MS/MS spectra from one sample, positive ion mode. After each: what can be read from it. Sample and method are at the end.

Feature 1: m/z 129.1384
112.1119	999	C7H14N+
129.1385	581	C7H17N2+ (precursor)
84.0808	578	C5H10N+
84.0444	235
58.0655	116	C3H8N+
72.0810	66	C4H10N+
113.1152	44
70.0653	33
Identity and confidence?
Composition C7H17N2+; not identified further. Observed at 14 s.

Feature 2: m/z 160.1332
160.1332	999	C8H18NO2+ (precursor)
101.0597	467	C5H9O2+
60.0812	297	C3H10N+
84.9597	291
55.0547	114	C4H7+
83.0492	63	C5H7O+
56.9652	59
133.0172	41
102.9701	41
151.0276	29
70.0653	29	C4H8N+
59.0495	18
72.0810	15
120.9810	14
133.0345	14
102.0630	13
113.0708	13
116.0469	13
Annotation?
Composition C8H18NO2+; not identified further. Observed at 19 s.

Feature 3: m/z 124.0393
124.0392	999	C6H6NO2+ (precursor)
80.0496	115	C5H6N+
96.0443	60	C5H6NO+
106.0287	31	C6H4NO+
81.0449	15
95.0602	10
100.0243	10
78.0339	6	C5H4N+
81.0525	6
95.0492	5
What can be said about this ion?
Composition C6H6NO2+; not identified further. Likely class: Pyridines and derivatives. Observed at 19 s.

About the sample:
Organism or sample type: Rattus
Acquired on: Q Exactive
Preparation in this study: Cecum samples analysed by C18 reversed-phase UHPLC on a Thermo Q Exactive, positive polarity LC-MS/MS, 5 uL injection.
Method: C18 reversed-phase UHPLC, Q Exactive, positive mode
Material: cecum
Dataset: SEED - Rat Cecum
